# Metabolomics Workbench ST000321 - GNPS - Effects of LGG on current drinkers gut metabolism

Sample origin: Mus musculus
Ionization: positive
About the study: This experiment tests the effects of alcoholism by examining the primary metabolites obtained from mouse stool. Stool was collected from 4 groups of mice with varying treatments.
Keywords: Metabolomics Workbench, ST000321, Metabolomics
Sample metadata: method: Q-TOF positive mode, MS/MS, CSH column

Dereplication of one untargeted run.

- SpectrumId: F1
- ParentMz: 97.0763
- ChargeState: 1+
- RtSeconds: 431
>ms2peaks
(56.049,100) [C3H6N+]
(56.069,16)
(42.034,13) [C2H4N+]
(52.067,8)
(56.087,7)
Ion formula C5H9N2+; adduct and structure open. Estimated probability 0.98.

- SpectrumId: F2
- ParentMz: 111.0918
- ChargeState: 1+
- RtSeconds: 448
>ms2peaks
(96.068,100)
(111.090,42) [precursor]
(56.048,24) [C3H6N+]
(83.054,22)
(81.044,21) [C4H5N2+]
(95.058,20)
(69.046,14)
(69.094,5)
(83.083,5)
(81.086,4)
Ion formula C6H11N2+; adduct and structure open. Estimated probability 1.00.

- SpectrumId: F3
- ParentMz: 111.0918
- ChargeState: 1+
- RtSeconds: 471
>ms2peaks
(81.044,100) [C4H5N2+]
(56.051,86)
(96.067,75)
(111.091,60) [precursor]
(81.070,21)
(66.034,21) [C4H4N+]
(100.874,8)
(42.039,6)
(81.103,5)
(99.138,5)
(101.972,5)
Ion formula C6H11N2+; adduct and structure open. Likely class: Azoles. Estimated probability 1.00.

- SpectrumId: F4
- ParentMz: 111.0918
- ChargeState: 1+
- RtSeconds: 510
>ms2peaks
(96.069,100)
(111.092,72) [precursor]
(56.050,55)
(81.045,34) [C4H5N2+]
(83.061,23) [C4H7N2+]
(84.082,18)
(82.051,12)
(54.038,12)
(95.060,8) [C5H7N2+]
(82.066,7)
(84.034,5)
(81.910,4)
(96.133,4)
Ion formula C6H11N2+; adduct and structure open. Likely class: Azoles. Estimated probability 1.00.

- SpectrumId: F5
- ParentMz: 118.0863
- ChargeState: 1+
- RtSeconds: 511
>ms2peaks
(58.064,100) [C3H8N+]
(58.087,16)
(74.925,14)
(118.082,11)
(98.037,4)
Ion formula C5H12NO2+; adduct and structure open. Estimated probability 1.00.

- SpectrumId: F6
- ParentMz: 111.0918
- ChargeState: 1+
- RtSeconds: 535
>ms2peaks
(56.049,100) [C3H6N+]
(96.069,96)
(81.046,52)
(69.045,19) [C3H5N2+]
(95.055,17)
(95.077,15)
(55.039,14)
(56.087,9)
(69.070,8) [C5H9+]
(69.089,4)
(55.064,4)
(57.948,4)
Ion formula C6H11N2+; adduct and structure open. Likely class: Azoles. Estimated probability 1.00.

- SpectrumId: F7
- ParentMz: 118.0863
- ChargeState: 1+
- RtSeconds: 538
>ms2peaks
(58.065,100) [C3H8N+]
(118.086,47) [precursor]
(59.070,32)
(52.066,18)
(102.058,14)
(58.040,11)
Ion formula C5H12NO2+; adduct and structure open. Likely class: Carboxylic acids and derivatives. Estimated probability 1.00.

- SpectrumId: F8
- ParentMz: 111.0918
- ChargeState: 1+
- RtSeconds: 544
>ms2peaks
(96.067,100)
(56.050,44) [C3H6N+]
(81.045,35)
(42.037,20)
(83.053,10)
(95.057,8)
(54.032,6)
(64.030,4)
(79.019,4)
(83.109,3)
Ion formula C6H11N2+; adduct and structure open. Likely class: Azoles. Estimated probability 1.00.

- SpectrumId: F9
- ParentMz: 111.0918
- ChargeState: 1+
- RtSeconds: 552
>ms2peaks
(96.068,100)
(56.051,41)
(95.059,38)
(83.060,28) [C4H7N2+]
(111.095,19)
(81.043,16)
(55.039,8)
(96.112,6)
(56.079,6)
(96.928,4)
(79.930,3)
Ion formula C6H11N2+; adduct and structure open. Likely class: Azoles. Estimated probability 1.00.

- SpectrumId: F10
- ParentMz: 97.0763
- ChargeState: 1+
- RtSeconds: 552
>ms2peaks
(56.049,100) [C3H6N+]
(97.076,41) [precursor]
(42.034,31) [C2H4N+]
(42.061,4)
(57.077,3)
Ion formula C5H9N2+; adduct and structure open. Estimated probability 0.97.

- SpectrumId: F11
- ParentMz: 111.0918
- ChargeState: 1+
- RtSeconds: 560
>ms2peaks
(96.067,100)
(56.048,85)
(95.058,71)
(81.045,41) [C4H5N2+]
(68.050,15) [C4H6N+]
(42.033,11) [C2H4N+]
(96.106,9)
(54.035,8)
(43.037,6)
(56.087,6)
(42.046,5)
(78.012,5)
(68.081,4)
Ion formula C6H11N2+; adduct and structure open. Likely class: Azoles. Estimated probability 1.00.

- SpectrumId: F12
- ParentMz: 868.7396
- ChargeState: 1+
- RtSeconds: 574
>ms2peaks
(573.485,100) [C37H65O4+]
(595.456,66) [C38H61NO4+•]
(261.222,27)
(851.697,21)
(138.131,19)
(313.284,17)
(314.273,15)
(107.087,15)
(97.098,14)
(81.072,13)
(259.206,12) [C18H27O+]
(95.084,11) [C7H11+]
(575.486,10)
(521.474,9)
Ion formula C55H98NO6+; adduct and structure open. Estimated probability 0.95.

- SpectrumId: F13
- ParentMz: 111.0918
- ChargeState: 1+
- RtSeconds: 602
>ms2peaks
(96.069,100)
(56.050,66) [C3H6N+]
(83.062,14)
(111.092,11) [precursor]
(81.047,11)
(95.058,11)
(54.038,8)
Ion formula C6H11N2+; adduct and structure open. Likely class: Azoles. Estimated probability 1.00.

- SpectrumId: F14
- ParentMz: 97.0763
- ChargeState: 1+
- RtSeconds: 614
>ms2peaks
(56.050,100) [C3H6N+]
(42.034,29) [C2H4N+]
(97.076,20) [precursor]
(70.068,16)
(69.041,3)
(57.016,3)
(91.057,3)
Ion formula C5H9N2+; adduct and structure open. Estimated probability 1.00.

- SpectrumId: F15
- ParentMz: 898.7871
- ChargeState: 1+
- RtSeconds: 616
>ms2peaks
(601.519,100)
(599.504,54)
(881.761,16)
(898.787,8) [precursor]
(602.516,6)
(263.236,4) [C18H31O+]
(265.251,3)
(600.502,3)
(601.734,2)
(339.293,2)
(261.214,2)
(603.515,2)
[M+NH4]+ of TG 54:5, C57H100O6 (rule-based lipid annotation). Only the total of carbons and double bonds is known.

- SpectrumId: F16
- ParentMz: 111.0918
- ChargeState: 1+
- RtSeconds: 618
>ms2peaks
(56.049,100) [C3H6N+]
(96.069,80)
(54.034,49) [C3H4N+]
(111.093,23)
(43.055,13) [C3H7+]
(42.032,12)
(55.046,8)
(54.071,8)
(89.127,6)
(56.085,5)
Ion formula C6H11N2+; adduct and structure open. Estimated probability 0.99.

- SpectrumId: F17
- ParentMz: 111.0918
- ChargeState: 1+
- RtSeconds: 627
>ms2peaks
(56.049,100) [C3H6N+]
(96.069,98)
(81.046,25)
(95.063,16)
(83.061,16) [C4H7N2+]
(111.088,14)
(51.939,6)
(96.134,6)
(55.911,4)
(103.082,3)
Ion formula C6H11N2+; adduct and structure open. Estimated probability 1.00.

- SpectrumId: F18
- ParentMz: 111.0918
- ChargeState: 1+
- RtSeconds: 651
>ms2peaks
(96.068,100)
(81.044,36) [C4H5N2+]
(56.050,34) [C3H6N+]
(111.092,32) [precursor]
(83.061,24) [C4H7N2+]
(54.029,6)
(42.033,6) [C2H4N+]
(109.079,5)
(70.070,5)
(95.057,5)
(53.911,4)
(94.063,4)
(85.924,3)
(109.111,3)
Ion formula C6H11N2+; adduct and structure open. Likely class: Azoles. Estimated probability 1.00.

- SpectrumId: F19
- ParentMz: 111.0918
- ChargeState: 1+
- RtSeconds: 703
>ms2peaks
(96.068,100)
(111.089,30)
(81.046,28)
(56.049,25) [C3H6N+]
(83.057,13)
(95.069,5)
Ion formula C6H11N2+; adduct and structure open. Likely class: Azoles. Estimated probability 1.00.

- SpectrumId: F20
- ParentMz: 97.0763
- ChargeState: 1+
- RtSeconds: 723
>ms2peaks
(56.049,100) [C3H6N+]
(42.033,21) [C2H4N+]
(82.056,19)
(90.980,7)
(48.948,6)
Ion formula C5H9N2+; adduct and structure open. Estimated probability 1.00.

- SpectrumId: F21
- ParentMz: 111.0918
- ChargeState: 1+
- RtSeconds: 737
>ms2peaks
(96.068,100)
(56.050,49) [C3H6N+]
(81.045,34) [C4H5N2+]
(111.089,13)
(95.057,11)
(83.051,7)
(42.035,6)
(51.023,6) [C4H3+]
(81.076,5)
(96.115,5)
(57.054,4)
(95.080,3)
(68.033,3)
(51.053,3)
Ion formula C6H11N2+; adduct and structure open. Estimated probability 1.00.

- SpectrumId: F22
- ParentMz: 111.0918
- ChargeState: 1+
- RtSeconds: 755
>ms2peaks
(96.068,100)
(56.050,40) [C3H6N+]
(81.045,21) [C4H5N2+]
(111.092,18) [precursor]
(83.061,14) [C4H7N2+]
(55.040,12)
(95.059,10) [C5H7N2+]
(96.124,7)
(56.082,6)
(82.050,4)
(81.082,4)
(55.980,3)
(54.030,3)
(58.980,2)
Ion formula C6H11N2+; adduct and structure open. Likely class: Azoles. Estimated probability 1.00.

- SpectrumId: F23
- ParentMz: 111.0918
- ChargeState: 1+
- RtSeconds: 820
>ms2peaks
(56.050,100) [C3H6N+]
(95.061,22) [C5H7N2+]
(96.068,21)
(66.031,21)
(82.917,17)
Ion formula C6H11N2+; adduct and structure open. Estimated probability 1.00.
